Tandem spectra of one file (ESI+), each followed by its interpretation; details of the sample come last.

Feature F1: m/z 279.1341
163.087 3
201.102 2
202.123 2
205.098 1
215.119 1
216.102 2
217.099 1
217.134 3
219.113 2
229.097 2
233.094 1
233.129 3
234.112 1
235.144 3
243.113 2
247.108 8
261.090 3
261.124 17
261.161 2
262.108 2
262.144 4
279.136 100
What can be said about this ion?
Composition C14H19N2O4+; not identified further. (p = 0.95). Elutes at 0.6 min.
Peak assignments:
279.136 = precursor
262.108 = C14H16NO4+ (loss of NH3)
261.124 = C14H17N2O3+ (loss of H2O)
247.108 = C13H15N2O3+ (loss of CH4O)
243.113 = C14H15N2O2+ (loss of 2 H2O)
234.112 = C13H16NO3+ (loss of CH3NO)
233.129 = C13H17N2O2+ (loss of CH2O2)
229.097 = C13H13N2O2+ (loss of CH6O2)
219.113 = C12H15N2O2+ (loss of C2H4O2)
217.134 = C13H17N2O+ (loss of CH2O3)
217.099 = C12H13N2O2+ (loss of C2H6O2)
216.102 = C13H14NO2+ (loss of CH5NO2)
205.098 = C11H13N2O2+ (loss of C3H6O2)
202.123 = C13H16NO+ (loss of CH3NO3)
201.102 = C12H13N2O+ (loss of C2H6O3)
163.087 = C9H11N2O+ (loss of C5H8O3)

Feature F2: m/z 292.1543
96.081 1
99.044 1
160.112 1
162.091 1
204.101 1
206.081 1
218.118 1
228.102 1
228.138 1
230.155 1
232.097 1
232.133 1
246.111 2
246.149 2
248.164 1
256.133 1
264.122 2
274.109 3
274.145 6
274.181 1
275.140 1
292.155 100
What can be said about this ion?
Composition C16H22NO4+; not identified further. (p = 0.98). Elutes at 0.6 min.
Peak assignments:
292.155 = precursor
274.145 = C16H20NO3+ (loss of H2O)
256.133 = C16H18NO2+ (loss of 2 H2O)
248.164 = C15H22NO2+ (loss of CO2)
246.149 = C15H20NO2+ (loss of CH2O2)
232.097 = C13H14NO3+ (loss of C3H8O)
230.155 = C15H20NO+ (loss of CH2O3)
228.138 = C15H18NO+ (loss of CH2O2 + H2O)
228.102 = C14H14NO2+ (loss of C2H8O2)
218.118 = C13H16NO2+ (loss of C3H6O2)
206.081 = C11H12NO3+ (loss of C5H10O)
162.091 = C10H12NO+ (loss of C6H10O3)
160.112 = C11H14N+ (loss of C5H8O4)
99.044 = C5H7O2+ (loss of C11H15NO2)
96.081 = C6H10N+ (loss of C10H12O4)
Structure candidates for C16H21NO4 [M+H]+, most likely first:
O=C1CC2CC3C(=O)C4(O)N5CCCC13C4(C2)C(O)CC5, p=26%
O=C1CC2=C(CCCN3CCC45OC4CC(O)CC235)CO1 (in silico), p=3%
other, p=71%

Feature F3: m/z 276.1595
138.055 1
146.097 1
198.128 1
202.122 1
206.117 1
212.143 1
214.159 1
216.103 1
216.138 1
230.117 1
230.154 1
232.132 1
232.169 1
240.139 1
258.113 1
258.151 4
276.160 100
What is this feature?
Composition C16H22NO3+; not identified further. (p = 1.00). Elutes at 0.7 min.
Peak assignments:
276.160 = precursor
258.151 = C16H20NO2+ (loss of H2O)
240.139 = C16H18NO+ (loss of 2 H2O)
230.154 = C15H20NO+ (loss of CH2O2)
230.117 = C14H16NO2+ (loss of C2H6O)
216.138 = C14H18NO+ (loss of C2H4O2)
216.103 = C13H14NO2+ (loss of C3H8O)
214.159 = C15H20N+ (loss of CH2O3)
206.117 = C12H16NO2+ (loss of C4H6O)
202.122 = C13H16NO+ (loss of C3H6O2)
198.128 = C14H16N+ (loss of C2H6O3)
146.097 = C10H12N+ (loss of C6H10O3)
138.055 = C7H8NO2+ (loss of C9H14O)

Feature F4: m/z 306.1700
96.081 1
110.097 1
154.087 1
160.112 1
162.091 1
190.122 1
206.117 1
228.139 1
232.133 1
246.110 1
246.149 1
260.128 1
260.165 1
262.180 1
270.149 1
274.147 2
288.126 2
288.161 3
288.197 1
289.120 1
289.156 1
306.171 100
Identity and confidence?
Composition C17H24NO4+; not identified further. (p = 0.99). Elutes at 0.7 min.
Peak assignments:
306.171 = precursor
288.161 = C17H22NO3+ (loss of H2O)
270.149 = C17H20NO2+ (loss of 2 H2O)
260.165 = C16H22NO2+ (loss of CH2O2)
260.128 = C15H18NO3+ (loss of C2H6O)
246.149 = C15H20NO2+ (loss of C2H4O2)
228.139 = C15H18NO+ (loss of C2H6O3)
206.117 = C12H16NO2+ (loss of C5H8O2)
162.091 = C10H12NO+ (loss of C7H12O3)
160.112 = C11H14N+ (loss of C6H10O4)
154.087 = C8H12NO2+ (loss of C9H12O2)
110.097 = C7H12N+ (loss of C10H12O4)
96.081 = C6H10N+

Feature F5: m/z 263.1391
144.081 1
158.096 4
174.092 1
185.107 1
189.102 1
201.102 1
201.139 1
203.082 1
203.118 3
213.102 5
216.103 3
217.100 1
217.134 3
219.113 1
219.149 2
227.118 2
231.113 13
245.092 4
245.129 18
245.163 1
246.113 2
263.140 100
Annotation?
Composition C14H19N2O3+; not identified further. (p = 0.99). Elutes at 0.7 min.
Peak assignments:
263.140 = precursor
246.113 = C14H16NO3+ (loss of NH3)
245.129 = C14H17N2O2+ (loss of H2O)
231.113 = C13H15N2O2+ (loss of CH4O)
227.118 = C14H15N2O+ (loss of 2 H2O)
219.113 = C12H15N2O2+ (loss of C2H4O)
217.134 = C13H17N2O+ (loss of CH2O2)
216.103 = C13H14NO2+ (loss of CH5NO)
213.102 = C13H13N2O+ (loss of CH6O2)
203.118 = C12H15N2O+ (loss of C2H4O2)
203.082 = C11H11N2O2+ (loss of C3H8O)
201.139 = C13H17N2+ (loss of CH2O3)
201.102 = C12H13N2O+ (loss of C2H6O2)
189.102 = C11H13N2O+ (loss of C3H6O2)
185.107 = C12H13N2+ (loss of C2H6O3)
174.092 = C11H12NO+ (loss of C3H7NO2)
158.096 = C11H12N+ (loss of C3H7NO3)
144.081 = C10H10N+ (loss of C4H9NO3)

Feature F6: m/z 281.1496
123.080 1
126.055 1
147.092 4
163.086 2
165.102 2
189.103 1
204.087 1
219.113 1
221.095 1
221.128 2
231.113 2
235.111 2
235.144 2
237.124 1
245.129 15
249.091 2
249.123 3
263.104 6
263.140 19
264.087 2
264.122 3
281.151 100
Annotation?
Composition C14H21N2O4+; not identified further. (p = 0.99). Elutes at 0.7 min.
Peak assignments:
281.151 = precursor
263.140 = C14H19N2O3+ (loss of H2O)
249.123 = C13H17N2O3+ (loss of CH4O)
245.129 = C14H17N2O2+ (loss of 2 H2O)
237.124 = C12H17N2O3+ (loss of C2H4O)
235.144 = C13H19N2O2+ (loss of CH2O2)
231.113 = C13H15N2O2+ (loss of CH6O2)
221.128 = C12H17N2O2+ (loss of C2H4O2)
219.113 = C12H15N2O2+ (loss of C2H6O2)
189.103 = C11H13N2O+ (loss of C3H8O3)
165.102 = C9H13N2O+ (loss of C5H8O3)
163.086 = C9H11N2O+ (loss of C5H10O3)
147.092 = C9H11N2+ (loss of C5H10O4)
126.055 = C6H8NO2+ (loss of C8H13NO2)

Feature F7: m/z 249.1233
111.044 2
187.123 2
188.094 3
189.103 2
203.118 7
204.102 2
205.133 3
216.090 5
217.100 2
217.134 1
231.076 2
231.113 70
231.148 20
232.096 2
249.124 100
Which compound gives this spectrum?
Composition C13H17N2O3+; not identified further. (p = 1.00). Elutes at 0.7 min.
Peak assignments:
249.124 = precursor
231.113 = C13H15N2O2+ (loss of H2O)
203.118 = C12H15N2O+ (loss of CH2O2)

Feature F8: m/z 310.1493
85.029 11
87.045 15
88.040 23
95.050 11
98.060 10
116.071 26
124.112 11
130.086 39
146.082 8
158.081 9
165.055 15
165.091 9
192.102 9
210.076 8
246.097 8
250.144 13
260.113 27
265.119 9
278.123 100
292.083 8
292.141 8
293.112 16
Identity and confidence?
Composition C12H24NO8+; not identified further. (p = 0.99). Elutes at 0.7 min.
Peak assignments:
278.123 = C11H20NO7+ (loss of CH4O)
260.113 = C11H18NO6+ (loss of CH6O2)
246.097 = C10H16NO6+ (loss of C2H8O2)
210.076 = C10H12NO4+ (loss of C2H12O4)
192.102 = C11H14NO2+ (loss of CH10O6)
165.091 = C10H13O2+ (loss of C2H11NO6)
165.055 = C9H9O3+ (loss of C3H15NO5)
158.081 = C7H12NO3+ (loss of C5H12O5)
146.082 = C6H12NO3+ (loss of C6H12O5)
130.086 = C6H12NO2+ (loss of C6H12O6)
124.112 = C8H14N+ (loss of C4H10O8)
116.071 = C5H10NO2+ (loss of C7H14O6)
98.060 = C5H8NO+
95.050 = C6H7O+
88.040 = C3H6NO2+
87.045 = C4H7O2+
85.029 = C4H5O2+

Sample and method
Source given for the study: environmental samples
Mass spectrometer: Q Exactive
Preparation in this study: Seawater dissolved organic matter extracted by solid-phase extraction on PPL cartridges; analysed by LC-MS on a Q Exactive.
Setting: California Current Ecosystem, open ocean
Extract: solid-phase extraction, PPL cartridge
Material: seawater dissolved organic matter
Data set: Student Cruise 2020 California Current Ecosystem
